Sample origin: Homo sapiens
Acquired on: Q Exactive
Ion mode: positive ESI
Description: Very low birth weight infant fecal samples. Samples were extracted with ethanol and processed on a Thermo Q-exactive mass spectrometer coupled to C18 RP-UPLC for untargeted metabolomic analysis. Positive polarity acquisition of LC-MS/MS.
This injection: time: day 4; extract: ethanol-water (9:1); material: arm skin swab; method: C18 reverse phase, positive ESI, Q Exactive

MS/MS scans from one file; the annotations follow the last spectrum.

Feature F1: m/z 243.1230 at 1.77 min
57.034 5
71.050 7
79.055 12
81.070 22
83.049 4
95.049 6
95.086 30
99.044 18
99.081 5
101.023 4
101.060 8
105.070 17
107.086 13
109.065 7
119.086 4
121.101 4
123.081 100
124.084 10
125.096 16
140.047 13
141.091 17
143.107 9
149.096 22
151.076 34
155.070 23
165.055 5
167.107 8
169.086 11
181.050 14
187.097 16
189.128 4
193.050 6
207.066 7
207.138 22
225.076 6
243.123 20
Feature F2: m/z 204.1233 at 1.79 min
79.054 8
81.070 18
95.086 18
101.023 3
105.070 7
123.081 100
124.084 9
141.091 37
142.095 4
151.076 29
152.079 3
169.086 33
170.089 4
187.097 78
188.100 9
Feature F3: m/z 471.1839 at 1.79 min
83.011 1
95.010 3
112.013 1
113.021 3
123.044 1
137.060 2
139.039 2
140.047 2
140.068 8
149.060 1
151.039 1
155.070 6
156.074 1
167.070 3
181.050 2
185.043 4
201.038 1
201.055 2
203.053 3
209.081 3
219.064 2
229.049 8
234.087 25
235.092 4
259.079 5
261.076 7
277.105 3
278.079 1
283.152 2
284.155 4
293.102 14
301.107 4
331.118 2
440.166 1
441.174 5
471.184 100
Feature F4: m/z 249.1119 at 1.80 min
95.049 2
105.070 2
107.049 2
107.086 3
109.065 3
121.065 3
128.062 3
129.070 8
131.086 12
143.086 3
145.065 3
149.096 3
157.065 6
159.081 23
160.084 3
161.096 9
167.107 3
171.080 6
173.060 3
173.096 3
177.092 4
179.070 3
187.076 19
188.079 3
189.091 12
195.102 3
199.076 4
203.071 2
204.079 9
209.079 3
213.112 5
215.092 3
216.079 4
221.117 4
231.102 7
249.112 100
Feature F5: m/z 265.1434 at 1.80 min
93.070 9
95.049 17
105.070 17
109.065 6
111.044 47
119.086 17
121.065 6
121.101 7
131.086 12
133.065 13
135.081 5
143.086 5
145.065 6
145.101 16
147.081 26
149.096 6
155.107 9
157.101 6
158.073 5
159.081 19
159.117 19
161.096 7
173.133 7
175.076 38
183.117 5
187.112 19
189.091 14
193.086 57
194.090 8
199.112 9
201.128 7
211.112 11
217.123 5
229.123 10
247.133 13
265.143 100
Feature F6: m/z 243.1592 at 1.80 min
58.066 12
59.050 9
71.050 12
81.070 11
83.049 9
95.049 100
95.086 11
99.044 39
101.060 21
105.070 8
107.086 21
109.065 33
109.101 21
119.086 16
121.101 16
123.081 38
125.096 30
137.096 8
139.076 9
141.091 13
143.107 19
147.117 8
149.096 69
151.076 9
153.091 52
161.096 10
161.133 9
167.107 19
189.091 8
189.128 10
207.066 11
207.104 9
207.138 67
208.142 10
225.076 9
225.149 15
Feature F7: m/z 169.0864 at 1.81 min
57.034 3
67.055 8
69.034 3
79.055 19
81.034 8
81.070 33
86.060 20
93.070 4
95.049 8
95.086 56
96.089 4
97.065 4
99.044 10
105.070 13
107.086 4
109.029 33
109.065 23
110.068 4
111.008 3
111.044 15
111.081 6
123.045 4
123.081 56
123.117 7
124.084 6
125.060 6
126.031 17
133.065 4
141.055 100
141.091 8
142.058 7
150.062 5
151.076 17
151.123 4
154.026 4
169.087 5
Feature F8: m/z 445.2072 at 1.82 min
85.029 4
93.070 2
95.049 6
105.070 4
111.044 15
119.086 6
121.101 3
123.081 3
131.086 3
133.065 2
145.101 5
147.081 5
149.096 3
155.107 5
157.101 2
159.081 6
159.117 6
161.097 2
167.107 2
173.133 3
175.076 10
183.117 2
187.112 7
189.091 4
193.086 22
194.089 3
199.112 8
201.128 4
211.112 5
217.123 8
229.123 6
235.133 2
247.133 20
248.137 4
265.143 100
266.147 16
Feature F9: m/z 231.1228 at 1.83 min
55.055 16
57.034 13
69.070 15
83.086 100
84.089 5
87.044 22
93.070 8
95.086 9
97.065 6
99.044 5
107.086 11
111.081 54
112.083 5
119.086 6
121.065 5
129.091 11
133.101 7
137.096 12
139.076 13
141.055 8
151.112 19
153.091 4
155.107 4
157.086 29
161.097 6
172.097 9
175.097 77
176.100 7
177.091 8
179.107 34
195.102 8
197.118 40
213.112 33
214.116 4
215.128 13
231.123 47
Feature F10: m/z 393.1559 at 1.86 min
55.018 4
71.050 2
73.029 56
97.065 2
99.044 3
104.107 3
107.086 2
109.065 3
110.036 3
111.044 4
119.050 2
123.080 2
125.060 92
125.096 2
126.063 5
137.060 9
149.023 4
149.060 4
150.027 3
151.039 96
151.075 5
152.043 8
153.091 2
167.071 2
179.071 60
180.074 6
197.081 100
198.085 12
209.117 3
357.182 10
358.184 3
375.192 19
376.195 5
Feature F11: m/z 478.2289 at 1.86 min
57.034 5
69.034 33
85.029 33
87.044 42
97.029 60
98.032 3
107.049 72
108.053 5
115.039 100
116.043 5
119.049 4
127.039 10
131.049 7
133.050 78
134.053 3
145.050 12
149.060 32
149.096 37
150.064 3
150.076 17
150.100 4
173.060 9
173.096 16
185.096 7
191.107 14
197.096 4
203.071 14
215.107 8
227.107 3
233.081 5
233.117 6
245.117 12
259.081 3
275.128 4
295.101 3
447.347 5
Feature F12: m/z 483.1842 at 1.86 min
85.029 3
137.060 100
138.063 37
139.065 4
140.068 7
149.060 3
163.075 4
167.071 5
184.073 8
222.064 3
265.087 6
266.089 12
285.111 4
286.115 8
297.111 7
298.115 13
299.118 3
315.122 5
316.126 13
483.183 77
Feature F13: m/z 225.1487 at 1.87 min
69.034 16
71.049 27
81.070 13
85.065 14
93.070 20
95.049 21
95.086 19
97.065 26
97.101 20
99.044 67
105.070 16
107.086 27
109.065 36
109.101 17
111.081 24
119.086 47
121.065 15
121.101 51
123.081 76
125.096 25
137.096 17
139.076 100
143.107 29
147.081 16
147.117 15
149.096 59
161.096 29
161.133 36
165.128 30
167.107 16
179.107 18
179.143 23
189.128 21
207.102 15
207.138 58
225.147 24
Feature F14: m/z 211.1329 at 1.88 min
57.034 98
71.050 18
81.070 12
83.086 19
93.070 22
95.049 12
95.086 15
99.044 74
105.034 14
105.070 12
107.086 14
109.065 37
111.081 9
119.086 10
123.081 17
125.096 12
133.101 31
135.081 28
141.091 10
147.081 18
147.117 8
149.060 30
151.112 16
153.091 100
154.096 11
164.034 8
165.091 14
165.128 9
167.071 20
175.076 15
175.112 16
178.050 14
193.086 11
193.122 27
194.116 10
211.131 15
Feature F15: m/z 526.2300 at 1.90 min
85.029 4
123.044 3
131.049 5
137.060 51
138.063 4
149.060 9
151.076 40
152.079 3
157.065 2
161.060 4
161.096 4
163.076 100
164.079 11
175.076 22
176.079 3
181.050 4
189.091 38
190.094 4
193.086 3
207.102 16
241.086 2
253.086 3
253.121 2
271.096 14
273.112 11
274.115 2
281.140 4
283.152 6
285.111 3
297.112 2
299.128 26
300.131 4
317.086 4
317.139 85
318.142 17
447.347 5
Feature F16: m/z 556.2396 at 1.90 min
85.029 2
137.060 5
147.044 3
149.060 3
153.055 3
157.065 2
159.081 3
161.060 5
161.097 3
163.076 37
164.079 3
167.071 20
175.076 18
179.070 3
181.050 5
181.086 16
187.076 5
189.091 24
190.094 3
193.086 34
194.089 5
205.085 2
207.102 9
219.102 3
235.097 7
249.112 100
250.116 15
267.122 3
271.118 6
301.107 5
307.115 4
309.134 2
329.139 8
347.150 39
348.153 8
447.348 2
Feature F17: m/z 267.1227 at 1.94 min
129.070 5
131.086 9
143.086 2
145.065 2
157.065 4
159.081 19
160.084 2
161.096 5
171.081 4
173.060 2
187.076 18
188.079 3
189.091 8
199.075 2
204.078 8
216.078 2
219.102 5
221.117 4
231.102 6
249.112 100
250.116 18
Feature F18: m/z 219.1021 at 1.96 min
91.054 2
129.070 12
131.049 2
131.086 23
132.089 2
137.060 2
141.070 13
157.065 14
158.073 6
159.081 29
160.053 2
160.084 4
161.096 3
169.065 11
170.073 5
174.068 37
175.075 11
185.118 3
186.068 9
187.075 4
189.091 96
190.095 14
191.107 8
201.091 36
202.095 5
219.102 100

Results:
F1 (243.1230): Composition C12H19O5+; not identified further.
Assigned peaks: 57.034 C3H5O+; 71.050 C4H7O+; 79.055 C6H7+; 81.070 C6H9+; 83.049 C5H7O+; 95.049 C6H7O+; 95.086 C7H11+; 99.044 C5H7O2+; 99.081 C6H11O+; 101.060 C5H9O2+; 105.070 C8H9+; 107.086 C8H11+; 109.065 C7H9O+; 119.086 C9H11+; 121.101 C9H13+; 125.096 C8H13O+; 140.047 C7H8O3+•; 141.091 C8H13O2+; 143.107 C8H15O2+; 149.096 C10H13O+; 151.076 C9H11O2+; 155.070 C8H11O3+; 165.055 C9H9O3+; 167.107 C10H15O2+; 169.086 C9H13O3+; 181.050 C9H9O4+; 187.097 C9H15O4+; 243.123 C12H19O5+ (precursor)
F2 (204.1233): Composition C9H18NO4+; not identified further.
Assigned peaks: 79.054 C6H7+; 81.070 C6H9+; 95.086 C7H11+; 105.070 C8H9+; 141.091 C8H13O2+; 151.076 C9H11O2+; 169.086 C9H13O3+; 187.097 C9H15O4+
F3 (471.1839): C20H32NaO11+; most likely C20H32O11 as [M+Na]+. No structure assigned.
Assigned peaks: 95.010 C3H4NaO2+; 113.021 C3H6NaO3+; 123.044 C7H7O2+; 137.060 C8H9O2+; 139.039 C7H7O3+; 155.070 C8H11O3+; 167.070 C9H11O3+; 181.050 C9H9O4+; 185.043 C6H10NaO5+; 201.055 C12H9O3+; 203.053 C6H12NaO6+; 209.081 C11H13O4+; 219.064 C10H12NaO4+; 229.049 C13H9O4+; 234.087 C11H15NaO4+•; 259.079 C9H16NaO7+; 277.105 C13H18NaO5+; 283.152 C13H24NaO5+; 293.102 C13H18NaO6+; 301.107 C17H17O5+; 331.118 C18H19O6+; 441.174 C19H30NaO10+; 471.184 C20H32NaO11+ (precursor)
Chance of each structure for C20H32O11 [M+Na]+: COc1cc(CCCO)cc(OC)c1OC(CO)COC1OC(CO)C(O)C(O)C1O (in silico) 0.10; COc1cc(OC(CO)COC2OC(CO)C(O)C(O)C2O)c(OC)cc1CCCO 0.08; not listed 0.82
F4 (249.1119): Composition C14H17O4+; not identified further.
Assigned peaks: 95.049 C6H7O+; 105.070 C8H9+; 107.049 C7H7O+; 107.086 C8H11+; 109.065 C7H9O+; 121.065 C8H9O+; 128.062 C10H8+•; 129.070 C10H9+; 131.086 C10H11+; 143.086 C11H11+; 145.065 C10H9O+; 149.096 C10H13O+; 157.065 C11H9O+; 159.081 C11H11O+; 161.096 C11H13O+; 167.107 C10H15O2+; 171.080 C12H11O+; 173.060 C11H9O2+; 173.096 C12H13O+; 177.092 C11H13O2+; 179.070 C10H11O3+; 187.076 C12H11O2+; 189.091 C12H13O2+; 195.102 C11H15O3+; 199.076 C13H11O2+; 203.071 C12H11O3+; 204.079 C12H12O3+•; 216.079 C13H12O3+•; 221.117 C13H17O3+; 231.102 C14H15O3+; 249.112 C14H17O4+ (precursor)
F5 (265.1434): Composition C15H21O4+; not identified further.
Assigned peaks: 93.070 C7H9+; 95.049 C6H7O+; 105.070 C8H9+; 109.065 C7H9O+; 111.044 C6H7O2+; 119.086 C9H11+; 121.065 C8H9O+; 121.101 C9H13+; 131.086 C10H11+; 133.065 C9H9O+; 135.081 C9H11O+; 143.086 C11H11+; 145.065 C10H9O+; 145.101 C11H13+; 147.081 C10H11O+; 149.096 C10H13O+; 155.107 C9H15O2+; 157.101 C12H13+; 159.081 C11H11O+; 159.117 C12H15+; 161.096 C11H13O+; 173.133 C13H17+; 175.076 C11H11O2+; 183.117 C14H15+; 187.112 C13H15O+; 189.091 C12H13O2+; 193.086 C11H13O3+; 199.112 C14H15O+; 201.128 C14H17O+; 211.112 C15H15O+; 217.123 C14H17O2+; 229.123 C15H17O2+; 247.133 C15H19O3+; 265.143 C15H21O4+ (precursor)
F6 (243.1592): C13H23O4+; most likely C13H22O4 as [M+H]+. No structure assigned.
Assigned peaks: 59.050 C3H7O+; 71.050 C4H7O+; 81.070 C6H9+; 83.049 C5H7O+; 95.049 C6H7O+; 95.086 C7H11+; 99.044 C5H7O2+; 101.060 C5H9O2+; 105.070 C8H9+; 107.086 C8H11+; 109.065 C7H9O+; 109.101 C8H13+; 119.086 C9H11+; 121.101 C9H13+; 125.096 C8H13O+; 137.096 C9H13O+; 139.076 C8H11O2+; 141.091 C8H13O2+; 143.107 C8H15O2+; 147.117 C11H15+; 149.096 C10H13O+; 153.091 C9H13O2+; 161.096 C11H13O+; 161.133 C12H17+; 167.107 C10H15O2+; 189.128 C13H17O+; 207.138 C13H19O2+; 225.149 C13H21O3+
F7 (169.0864): Composition C9H13O3+; not identified further.
Assigned peaks: 67.055 C5H7+; 79.055 C6H7+; 81.034 C5H5O+; 81.070 C6H9+; 93.070 C7H9+; 95.049 C6H7O+; 95.086 C7H11+; 99.044 C5H7O2+; 105.070 C8H9+; 109.029 C6H5O2+; 109.065 C7H9O+; 111.044 C6H7O2+; 111.081 C7H11O+; 125.060 C7H9O2+; 126.031 C6H6O3+•; 141.055 C7H9O3+; 141.091 C8H13O2+; 151.076 C9H11O2+; 169.087 C9H13O3+ (precursor)
F8 (445.2072): Level 2: C21H32O10 | [M+H]+ | CC(C=CC1(O)C2(C)COC1(C)CC(OC1OC(CO)C(O)C(O)C1O)C2)=CC(=O)O Regioisomers cannot be ruled out by MS2.
Assigned peaks: 85.029 C4H5O2+; 93.070 C7H9+; 95.049 C6H7O+; 105.070 C8H9+; 111.044 C6H7O2+; 119.086 C9H11+; 131.086 C10H11+; 133.065 C9H9O+; 145.101 C11H13+; 147.081 C10H11O+; 149.096 C10H13O+; 157.101 C12H13+; 159.081 C11H11O+; 159.117 C12H15+; 161.097 C11H13O+; 173.133 C13H17+; 175.076 C11H11O2+; 183.117 C14H15+; 187.112 C13H15O+; 189.091 C12H13O2+; 193.086 C11H13O3+; 199.112 C14H15O+; 201.128 C14H17O+; 211.112 C15H15O+; 217.123 C14H17O2+; 229.123 C15H17O2+; 247.133 C15H19O3+; 265.143 C15H21O4+
F9 (231.1228): C11H19O5+; most likely C11H18O5 as [M+H]+. No structure assigned.
Assigned peaks: 55.055 C4H7+; 57.034 C3H5O+; 69.070 C5H9+; 83.086 C6H11+; 87.044 C4H7O2+; 93.070 C7H9+; 95.086 C7H11+; 97.065 C6H9O+; 99.044 C5H7O2+; 107.086 C8H11+; 111.081 C7H11O+; 119.086 C9H11+; 121.065 C8H9O+; 129.091 C7H13O2+; 133.101 C10H13+; 137.096 C9H13O+; 139.076 C8H11O2+; 141.055 C7H9O3+; 151.112 C10H15O+; 153.091 C9H13O2+; 155.107 C9H15O2+; 157.086 C8H13O3+; 175.097 C8H15O4+; 177.091 C11H13O2+; 195.102 C11H15O3+; 213.112 C11H17O4+; 231.123 C11H19O5+ (precursor)
Chance of each structure for C11H18O5 [M+H]+: 8-(oxiran-2-ylmethoxy)-8-oxooctanoic acid, O=C(O)CCCCCCC(=O)OCC1CO1 0.12; not listed 0.88
F10 (393.1559): Composition C20H25O8+; not identified further. Likely class: Organooxygen compounds.
Assigned peaks: 73.029 C3H5O2+; 125.060 C7H9O2+; 137.060 C8H9O2+; 149.060 C9H9O2+; 151.039 C8H7O3+; 151.075 C9H11O2+; 179.071 C10H11O3+; 197.081 C10H13O4+
F11 (478.2289): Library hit: CC(CCc1ccc(O)cc1)OC1OC(COC2OCC(O)(CO)C2O)C(O)C(O)C1O; C21H32O11; [M+NH4]+. Isomers are not excluded. (Lipids and lipid-like molecules > Fatty Acyls).
Assigned peaks: 57.034 C3H5O+; 69.034 C4H5O+; 85.029 C4H5O2+; 87.044 C4H7O2+; 97.029 C5H5O2+; 107.049 C7H7O+; 115.039 C5H7O3+; 119.049 C8H7O+; 127.039 C6H7O3+; 131.049 C9H7O+; 133.050 C5H9O4+; 145.050 C6H9O4+; 149.060 C9H9O2+; 149.096 C10H13O+; 150.076 C5H12NO4+; 173.060 C11H9O2+; 173.096 C12H13O+; 185.096 C13H13O+; 191.107 C12H15O2+; 197.096 C14H13O+; 203.071 C12H11O3+; 215.107 C14H15O2+; 227.107 C15H15O2+; 233.081 C13H13O4+; 233.117 C14H17O3+; 245.117 C15H17O3+
F12 (483.1842): Unknown.
F13 (225.1487): Composition C13H21O3+; not identified further.
Assigned peaks: 69.034 C4H5O+; 71.049 C4H7O+; 81.070 C6H9+; 85.065 C5H9O+; 93.070 C7H9+; 95.049 C6H7O+; 95.086 C7H11+; 97.065 C6H9O+; 97.101 C7H13+; 99.044 C5H7O2+; 105.070 C8H9+; 107.086 C8H11+; 109.065 C7H9O+; 109.101 C8H13+; 111.081 C7H11O+; 119.086 C9H11+; 121.065 C8H9O+; 121.101 C9H13+; 125.096 C8H13O+; 137.096 C9H13O+; 139.076 C8H11O2+; 143.107 C8H15O2+; 147.081 C10H11O+; 147.117 C11H15+; 149.096 C10H13O+; 161.096 C11H13O+; 161.133 C12H17+; 165.128 C11H17O+; 167.107 C10H15O2+; 179.107 C11H15O2+; 179.143 C12H19O+; 189.128 C13H17O+; 207.138 C13H19O2+; 225.147 C13H21O3+ (precursor)
F14 (211.1329): Composition C12H19O3+; not identified further.
Assigned peaks: 57.034 C3H5O+; 71.050 C4H7O+; 81.070 C6H9+; 83.086 C6H11+; 93.070 C7H9+; 95.049 C6H7O+; 95.086 C7H11+; 99.044 C5H7O2+; 105.034 C7H5O+; 105.070 C8H9+; 107.086 C8H11+; 109.065 C7H9O+; 111.081 C7H11O+; 119.086 C9H11+; 125.096 C8H13O+; 133.101 C10H13+; 135.081 C9H11O+; 141.091 C8H13O2+; 147.081 C10H11O+; 147.117 C11H15+; 149.060 C9H9O2+; 151.112 C10H15O+; 153.091 C9H13O2+; 165.091 C10H13O2+; 165.128 C11H17O+; 167.071 C9H11O3+; 175.112 C12H15O+; 193.122 C12H17O2+
F15 (526.2300): C25H36NO11+; most likely C25H32O11 as [M+NH4]+. No structure assigned. Likely class: 2-arylbenzofuran flavonoids.
Assigned peaks: 85.029 C4H5O2+; 131.049 C9H7O+; 137.060 C8H9O2+; 149.060 C9H9O2+; 151.076 C9H11O2+; 161.060 C10H9O2+; 161.096 C11H13O+; 163.076 C10H11O2+; 175.076 C11H11O2+; 189.091 C12H13O2+; 207.102 C12H15O3+; 271.096 C16H15O4+; 273.112 C16H17O4+; 281.140 C15H21O5+; 299.128 C18H19O4+; 317.139 C18H21O5+
Chance of each structure for C25H32O11 [M+NH4]+: 4,7'-Epoxy-3'-methoxy-4',5,9,9'-lignanetetrol 9'-glucoside, COc1cc(C2Oc3c(O)cc(CCCO)cc3C2COC2OC(CO)C(O)C(O)C2O)ccc1O 0.07; COc1cc(CCCO)cc2c1OC(c1ccc(O)c(O)c1)C2COC1OC(CO)C(O)C(O)C1O (in silico) 0.04; COc1cc(C2Oc3cc(CCCO)c(OC4OC(CO)C(O)C(O)C4O)cc3C2CO)ccc1O 0.04; not listed 0.85
F16 (556.2396): C26H38NO12+; most likely C26H34O12 as [M+NH4]+. No structure assigned.
Assigned peaks: 137.060 C8H9O2+; 161.060 C10H9O2+; 163.076 C10H11O2+; 167.071 C9H11O3+; 175.076 C11H11O2+; 181.050 C9H9O4+; 181.086 C10H13O3+; 187.076 C12H11O2+; 189.091 C12H13O2+; 193.086 C11H13O3+; 207.102 C12H15O3+; 235.097 C13H15O4+; 249.112 C14H17O4+; 271.118 C13H19O6+; 301.107 C17H17O5+; 329.139 C19H21O5+; 347.150 C19H23O6+
F17 (267.1227): C14H19O5+; most likely C14H18O5 as [M+H]+. No structure assigned.
Assigned peaks: 129.070 C10H9+; 131.086 C10H11+; 159.081 C11H11O+; 161.096 C11H13O+; 187.076 C12H11O2+; 189.091 C12H13O2+; 219.102 C13H15O3+; 231.102 C14H15O3+; 249.112 C14H17O4+
F18 (219.1021): Composition C13H15O3+; not identified further. Possibly formed in the source.
Assigned peaks: 129.070 C10H9+; 131.086 C10H11+; 141.070 C11H9+; 157.065 C11H9O+; 159.081 C11H11O+; 169.065 C12H9O+; 174.068 C11H10O2+•; 175.075 C11H11O2+; 187.075 C12H11O2+; 189.091 C12H13O2+; 191.107 C12H15O2+; 201.091 C13H13O2+; 219.102 C13H15O3+ (precursor)
